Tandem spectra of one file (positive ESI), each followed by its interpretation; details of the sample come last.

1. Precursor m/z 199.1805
74.097	100 (C4H12N+)
100.076	31 (C5H10NO+)
199.181	23 (C11H23N2O+ precursor)
194.944	15
83.086	8 (C6H11+)
193.947	5
72.045	5 (C3H6NO+)
69.070	4
55.055	3
117.102	3
57.070	2
176.933	2
71.049	1
109.064	1
ID: C11H23N2O+; most likely C11H22N2O as [M+H]+. No structure assigned. Likely class: Organic carbonic acids and derivatives. Confidence 0.95. Retention time: 0.6 min.
Candidates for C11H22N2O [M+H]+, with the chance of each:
  3-cyclohexyl-1,1-diethylurea, CCN(CC)C(=O)NC1CCCCC1 (0.20)
  not listed (0.80)

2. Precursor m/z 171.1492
89.071	100 (C3H9N2O+)
171.149	88 (C9H19N2O+ precursor)
72.045	88 (C3H6NO+)
83.086	25 (C6H11+)
55.055	8 (C4H7+)
165.987	2
69.071	2
141.970	1
57.034	1
97.065	1
164.985	1
ID: C9H19N2O+; most likely C9H18N2O as [M+H]+. No structure assigned. Confidence 0.90. Retention time: 0.7 min.
Candidates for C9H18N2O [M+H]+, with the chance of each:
  3-Cyclohexyl-1,1-dimethylurea, CN(C)C(=O)NC1CCCCC1 (0.28)
  not listed (0.72)

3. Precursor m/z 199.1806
74.097	100 (C4H12N+)
100.076	30 (C5H10NO+)
199.181	22 (C11H23N2O+ precursor)
83.086	10 (C6H11+)
72.045	7 (C3H6NO+)
194.944	6
69.071	5 (C5H9+)
55.055	5 (C4H7+)
117.103	3
57.071	3
193.948	3
97.102	2
107.086	1
ID: C11H23N2O+; most likely C11H22N2O as [M+H]+. No structure assigned. Likely class: Organic carbonic acids and derivatives. Confidence 0.96. Retention time: 0.7 min.
Candidates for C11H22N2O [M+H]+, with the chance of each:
  3-cyclohexyl-1,1-diethylurea, CCN(CC)C(=O)NC1CCCCC1 (0.20)
  not listed (0.80)

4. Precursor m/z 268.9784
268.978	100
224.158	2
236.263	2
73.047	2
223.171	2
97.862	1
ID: Not annotated. Retention time: 0.8 min.

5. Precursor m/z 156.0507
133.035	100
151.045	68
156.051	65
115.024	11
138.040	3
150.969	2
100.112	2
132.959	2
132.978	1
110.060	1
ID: Unknown. Retention time: 0.8 min.

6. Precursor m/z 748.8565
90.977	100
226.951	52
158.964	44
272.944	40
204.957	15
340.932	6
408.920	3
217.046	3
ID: No annotation. Retention time: 0.9 min.

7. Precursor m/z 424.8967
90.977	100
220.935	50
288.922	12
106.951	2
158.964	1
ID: No annotation. Retention time: 0.9 min.

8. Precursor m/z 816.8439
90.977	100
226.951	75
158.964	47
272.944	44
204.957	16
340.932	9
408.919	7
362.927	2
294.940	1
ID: Not annotated. Retention time: 0.9 min.

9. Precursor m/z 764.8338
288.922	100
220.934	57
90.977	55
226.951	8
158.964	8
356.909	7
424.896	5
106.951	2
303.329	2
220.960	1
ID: Unknown. Retention time: 0.9 min.

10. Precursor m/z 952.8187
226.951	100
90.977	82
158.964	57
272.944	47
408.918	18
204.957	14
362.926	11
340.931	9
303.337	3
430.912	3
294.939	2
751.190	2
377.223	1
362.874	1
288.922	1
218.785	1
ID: No annotation. Retention time: 0.9 min.

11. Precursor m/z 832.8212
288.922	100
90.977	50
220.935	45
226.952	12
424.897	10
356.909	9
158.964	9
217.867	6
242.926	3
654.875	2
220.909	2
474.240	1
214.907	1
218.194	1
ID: Unassigned. Retention time: 0.9 min.

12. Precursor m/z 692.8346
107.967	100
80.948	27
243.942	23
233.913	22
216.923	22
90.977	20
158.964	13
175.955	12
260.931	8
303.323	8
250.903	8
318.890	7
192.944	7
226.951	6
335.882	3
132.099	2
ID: Not annotated. Retention time: 0.9 min.

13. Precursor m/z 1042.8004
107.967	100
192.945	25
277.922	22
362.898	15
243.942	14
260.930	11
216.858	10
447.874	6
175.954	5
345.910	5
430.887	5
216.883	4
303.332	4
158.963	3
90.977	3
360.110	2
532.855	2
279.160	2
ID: Unknown. Retention time: 0.9 min.

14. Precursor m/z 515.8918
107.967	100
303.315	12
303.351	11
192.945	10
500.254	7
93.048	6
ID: No annotation. Retention time: 0.9 min.

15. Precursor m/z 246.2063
246.207	100 (C13H28NO3+ precursor)
102.092	88 (C5H12NO+)
73.029	28 (C3H5O2+)
146.118	27 (C7H16NO2+)
62.061	20 (C2H8NO+)
106.087	17 (C4H12NO2+)
123.117	8 (C9H15+)
85.065	8 (C5H9O+)
129.091	5 (C7H13O2+)
103.076	5 (C5H11O2+)
84.081	4
59.050	3
81.070	3
128.107	2
190.145	2
225.010	1
184.168	1
57.070	1
ID: The ion is C13H28NO3+. Confidence 1.00. Retention time: 1.0 min.

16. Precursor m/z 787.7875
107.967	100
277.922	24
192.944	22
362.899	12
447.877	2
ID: Not annotated. Retention time: 1.0 min.

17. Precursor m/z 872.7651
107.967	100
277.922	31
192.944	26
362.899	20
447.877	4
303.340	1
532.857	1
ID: No annotation. Retention time: 1.0 min.

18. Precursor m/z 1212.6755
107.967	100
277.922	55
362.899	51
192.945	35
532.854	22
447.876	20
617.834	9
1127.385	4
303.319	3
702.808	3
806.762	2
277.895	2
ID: No annotation. Retention time: 1.0 min.

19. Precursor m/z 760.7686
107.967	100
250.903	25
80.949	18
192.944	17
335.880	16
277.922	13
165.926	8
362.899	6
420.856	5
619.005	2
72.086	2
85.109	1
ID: Unknown. Retention time: 1.0 min.

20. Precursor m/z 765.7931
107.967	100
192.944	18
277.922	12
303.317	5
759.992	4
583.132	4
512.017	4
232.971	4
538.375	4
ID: No confident match or formula. Retention time: 1.0 min.

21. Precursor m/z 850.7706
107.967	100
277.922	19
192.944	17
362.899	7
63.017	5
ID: No confident match or formula. Retention time: 1.0 min.

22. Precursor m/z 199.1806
74.097	100 (C4H12N+)
100.076	33 (C5H10NO+)
199.181	25 (C11H23N2O+ precursor)
83.086	7 (C6H11+)
72.045	7 (C3H6NO+)
55.055	4 (C4H7+)
84.081	4
69.070	3
148.977	3
117.102	2
139.990	2
70.066	2
112.971	2
ID: C11H23N2O+; most likely C11H22N2O as [M+H]+. No structure assigned. Likely class: Organic carbonic acids and derivatives. Confidence 0.96. Retention time: 1.0 min.
Candidates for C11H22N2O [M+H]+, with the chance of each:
  3-cyclohexyl-1,1-diethylurea, CCN(CC)C(=O)NC1CCCCC1 (0.20)
  not listed (0.80)

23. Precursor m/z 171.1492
89.071	100 (C3H9N2O+)
171.149	92 (C9H19N2O+ precursor)
72.045	86 (C3H6NO+)
83.086	24 (C6H11+)
55.055	10 (C4H7+)
69.070	1
ID: C9H19N2O+; most likely C9H18N2O as [M+H]+. No structure assigned. Confidence 0.91. Retention time: 1.0 min.
Candidates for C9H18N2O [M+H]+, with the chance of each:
  3-Cyclohexyl-1,1-dimethylurea, CN(C)C(=O)NC1CCCCC1 (0.28)
  not listed (0.72)

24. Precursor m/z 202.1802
202.180	100 (C11H24NO2+ precursor)
102.092	66 (C5H12NO+)
62.061	28 (C2H8NO+)
85.065	5 (C5H9O+)
123.117	4 (C9H15+)
146.118	2 (C7H16NO2+)
57.071	2
81.070	2 (C6H9+)
84.081	1 (C5H10N+ tetrahydropyridinium (piperidine type))
114.957	1
178.959	1
132.967	1
83.086	1 (C6H11+)
88.076	1 (C4H10NO+)
ID: [M+H]+ of 4-Hydroxy-1-(2-hydroxyethyl)-2,2,6,6-tetramethylpiperidine (C11H23NO2); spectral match. CC1(C)CC(O)CC(C)(C)N1CCO. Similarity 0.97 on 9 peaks. Retention time: 1.1 min.

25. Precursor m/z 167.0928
167.093	100 (C7H11N4O+ precursor)
139.098	80 (C6H11N4+)
122.071	64 (C6H8N3+)
81.045	43 (C4H5N2+)
79.055	6
149.045	5
144.001	4
95.050	3
140.082	2
ID: The ion is C7H11N4O+. Confidence 1.00. Retention time: 1.1 min.

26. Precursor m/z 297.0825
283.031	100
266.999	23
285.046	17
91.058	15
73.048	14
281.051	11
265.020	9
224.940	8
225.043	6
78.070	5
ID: Unknown. Retention time: 1.1 min.

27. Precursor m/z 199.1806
74.097	100 (C4H12N+)
100.076	27 (C5H10NO+)
199.181	24 (C11H23N2O+ precursor)
83.086	7 (C6H11+)
72.045	6 (C3H6NO+)
69.070	3
117.103	3
55.055	3
148.978	3
61.033	2
104.107	2
61.038	1
ID: C11H23N2O+; most likely C11H22N2O as [M+H]+. No structure assigned. Likely class: Organic carbonic acids and derivatives. Confidence 0.96. Retention time: 1.1 min.
Candidates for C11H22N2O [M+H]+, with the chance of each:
  3-cyclohexyl-1,1-diethylurea, CCN(CC)C(=O)NC1CCCCC1 (0.20)
  not listed (0.80)

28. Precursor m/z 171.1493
89.071	100 (C3H9N2O+)
171.149	93 (C9H19N2O+ precursor)
72.045	88 (C3H6NO+)
83.086	26 (C6H11+)
55.055	10 (C4H7+)
130.982	2
69.071	2
58.065	2
153.074	2
146.962	2
128.951	2
ID: C9H19N2O+; most likely C9H18N2O as [M+H]+. No structure assigned. Confidence 0.90. Retention time: 1.1 min.
Candidates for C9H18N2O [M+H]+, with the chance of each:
  3-Cyclohexyl-1,1-dimethylurea, CN(C)C(=O)NC1CCCCC1 (0.28)
  not listed (0.72)

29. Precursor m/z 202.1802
202.180	100 (C11H24NO2+ precursor)
102.092	71 (C5H12NO+)
62.061	30 (C2H8NO+)
85.065	5 (C5H9O+)
123.117	4 (C9H15+)
146.118	2 (C7H16NO2+)
57.071	2
81.071	2 (C6H9+)
84.081	1 (C5H10N+ tetrahydropyridinium (piperidine type))
83.086	1 (C6H11+)
88.076	1 (C4H10NO+)
58.066	1
ID: Neutral formula C11H23NO2 ([M+H]+); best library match 4-Hydroxy-1-(2-hydroxyethyl)-2,2,6,6-tetramethylpiperidine, SMILES C1(C)(C)CC(O)CC(C)(C)N1CCO. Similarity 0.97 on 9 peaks. Retention time: 1.2 min.

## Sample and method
Organism: Desmonostoc sp. PCC 7906
Instrument: Q Exactive HF
Preparation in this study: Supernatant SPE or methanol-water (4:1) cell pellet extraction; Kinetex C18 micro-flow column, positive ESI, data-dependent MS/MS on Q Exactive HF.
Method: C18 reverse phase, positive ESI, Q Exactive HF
Extract: solid-phase extraction of supernatant
Material: culture supernatant (SPE)
Study: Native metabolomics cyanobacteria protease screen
